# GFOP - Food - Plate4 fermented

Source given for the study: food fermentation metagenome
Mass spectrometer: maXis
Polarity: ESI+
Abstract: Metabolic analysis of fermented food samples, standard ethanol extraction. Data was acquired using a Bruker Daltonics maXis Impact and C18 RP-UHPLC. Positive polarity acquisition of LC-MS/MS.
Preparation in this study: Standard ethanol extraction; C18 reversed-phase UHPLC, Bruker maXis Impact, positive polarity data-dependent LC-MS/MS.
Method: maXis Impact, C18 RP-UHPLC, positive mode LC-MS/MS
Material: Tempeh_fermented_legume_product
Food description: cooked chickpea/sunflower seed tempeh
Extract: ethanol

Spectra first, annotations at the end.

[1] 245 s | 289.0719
- 289.0705 , 13 (C15H13O6+ precursor)
- 179.0257 , 5
- 163.0399 , 36 (C9H7O3+)
- 154.0226 , 6
- 153.0181 , 100 (C7H5O4+)
- 152.9892 , 4
- 145.0276 , 10 (C9H5O2+)
- 135.0462 , 9
- 117.0338 , 8 (C8H5O+)
[2] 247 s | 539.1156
- 539.1163 , 100 (C25H24NaO12+ precursor)
- 411.0634 , 6
- 378.0869 , 16
- 377.0851 , 68
- 359.0738 , 22 (C16H16NaO8+)
- 337.0891 , 6 (C14H18NaO8+)
- 273.0282 , 9
- 215.0527 , 6 (C7H12NaO6+)
- 197.0448 , 7 (C9H9O5+)
- 193.0864 , 18 (C11H13O3+)
- 185.0190 , 12
- 164.0402 , 8
- 163.0394 , 93 (C9H7O3+)
- 120.0809 , 6
[3] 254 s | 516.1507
- 234.0759 , 2
- 233.1542 , 2
- 216.0665 , 3
- 212.0701 , 2
- 192.0666 , 3
- 189.0716 , 2
- 188.0710 , 18 (C11H10NO2+)
- 174.0552 , 5 (C10H8NO2+)
- 164.0426 , 11
- 163.0394 , 100 (C9H7O3+)
- 146.0599 , 11 (C9H8NO+)
- 145.0295 , 5
- 135.0450 , 6 (C8H7O2+)
- 117.0341 , 2
[4] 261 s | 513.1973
- 220.1045 , 2
- 219.1011 , 10 (C13H15O3+)
- 202.0949 , 13
- 201.0916 , 100 (C13H13O2+)
- 163.0392 , 6 (C9H7O3+)
- 145.1015 , 1
[5] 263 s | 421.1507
- 241.1060 , 12
- 169.1389 , 2
- 164.0432 , 12
- 163.0396 , 100 (C9H7O3+)
- 146.0986 , 6
- 146.0335 , 2
- 145.0270 , 5
- 135.0433 , 7 (C8H7O2+)
- 120.0800 , 3
- 117.0330 , 3
- 111.0401 , 2
- 107.0515 , 3
[6] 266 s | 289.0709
- 289.0721 , 15 (C15H13O6+ precursor)
- 205.0518 , 2
- 179.0352 , 4
- 164.0442 , 3
- 163.0391 , 52 (C9H7O3+)
- 154.0232 , 6
- 153.0185 , 100 (C7H5O4+)
- 146.0338 , 3
- 145.0294 , 8 (C9H5O2+)
- 139.0399 , 3 (C7H7O3+)
- 135.0433 , 14 (C8H7O2+)
- 123.0441 , 2 (C7H7O2+)
- 117.0341 , 4 (C8H5O+)
- 107.0497 , 2 (C7H7O+)
[7] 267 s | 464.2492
- 433.1047 , 13
- 342.1557 , 13
- 333.0758 , 16
- 163.0382 , 100 (C9H7O3+)
- 150.0757 , 17 (C5H12NO4+)
- 135.1181 , 77
- 133.1025 , 14
- 133.0496 , 39 (C5H9O4+)
- 115.0398 , 30 (C5H7O3+)
- 107.0849 , 16 (C8H11+)
- 97.0274 , 25
- 93.0703 , 47 (C7H9+)
- 87.0443 , 20 (C4H7O2+)
- 69.0337 , 13 (C4H5O+)
[8] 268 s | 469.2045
- 469.2055 , 100 (C21H34NaO10+ precursor)
- 335.0979 , 5 (C13H19O10+)
- 333.0807 , 8
- 164.0421 , 4
- 163.0395 , 36 (C9H7O3+)

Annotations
1 (289.0719): C15H12O6, seen as [M+H]+. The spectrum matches Eriodictyol, O=C1CC(c2ccc(O)c(O)c2)Oc2cc(O)cc(O)c21 (MSI level 2). Alternative with the same formula: O=C1c2cc(O)cc(O)c2OCC1c1ccc(O)c(O)c1.
2 (539.1156): [M+Na]+ of C25H24O12: Isochlorogenic acid A, O=C(C=Cc1ccc(O)c(O)c1)OC1CC(O)(C(=O)O)CC(OC(=O)C=Cc2ccc(O)c(O)c2)C1O, or an isomer much like it.
Chance of each structure for C25H24O12 [M+Na]+: Isochlorogenic acid A, O=C(C=Cc1ccc(O)c(O)c1)OC1CC(O)(C(=O)O)CC(OC(=O)C=Cc2ccc(O)c(O)c2)C1O (28%) | O=C(C=Cc1ccc(O)c(O)c1)OC1CC(OC(=O)C=Cc2ccc(O)c(O)c2)C(O)C(O)(C(=O)O)C1 (12%) | 1,4-Dicaffeoylquinic acid, O=C(C=Cc1ccc(O)c(O)c1)OC1C(O)CC(OC(=O)C=Cc2ccc(O)c(O)c2)(C(=O)O)CC1O (9%) | O=C(C=Cc1ccc(O)c(O)c1)OC1CCC(OC(=O)C=Cc2ccc(O)c(O)c2)(C(=O)O)C(O)C1O (6%) | O=C(C=Cc1ccc(O)c(O)c1)OC1CC(O)(C(=O)O)CC(O)C1OC(=O)C=Cc1cccc(O)c1O (5%) | other (40%)
3 (516.1507): The ion is C25H26NO11+. Likely class: Organooxygen compounds.
4 (513.1973): The ion is C24H33O12+. Confidence 0.97.
5 (421.1507): The ion is C21H25O9+.
6 (289.0709): C15H12O6, seen as [M+H]+. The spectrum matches Eriodictyol, O=C1CC(c2ccc(O)c(O)c2)Oc2cc(O)cc(O)c21 (MSI level 2). Alternative with the same formula: O=C1c2cc(O)cc(O)c2OCC1c1ccc(O)c(O)c1.
7 (464.2492): Likely formula C21H34O10 ([M+NH4]+, ion C21H38NO10+).
Chance of each structure for C21H34O10 [M+NH4]+: CC1(C)C2C=C(COC3OC(COC4OCC(O)(CO)C4O)C(O)C(O)C3O)CC1C2 (22%) | CC1(C)C2CC=C(COC3OC(COC4OC(CO)C(O)C4O)C(O)C(O)C3O)C1C2 (17%) | CC1(C)C2CC=C(COC3OC(COC4OCC(O)C(O)C4O)C(O)C(O)C3O)C1C2 (7%) | C=C1C(OC2OC(COC3OCC(O)C(O)C3O)C(O)C(O)C2O)CC2CC1C2(C)C (5%) | CC1(C)C2CC=C(COC3OC(COC4OCC(O)(CO)C4O)C(O)C(O)C3O)C1C2 (5%) | other (44%)
8 (469.2045): Likely formula C21H34O10 ([M+Na]+, ion C21H34NaO10+).
Chance of each structure for C21H34O10 [M+Na]+: CC1(C)C2C=C(COC3OC(COC4OCC(O)(CO)C4O)C(O)C(O)C3O)CC1C2 (7%) | CC1(C)C2CC=C(COC3OC(COC4OCC(O)C(O)C4O)C(O)C(O)C3O)C1C2 (4%) | other (89%)
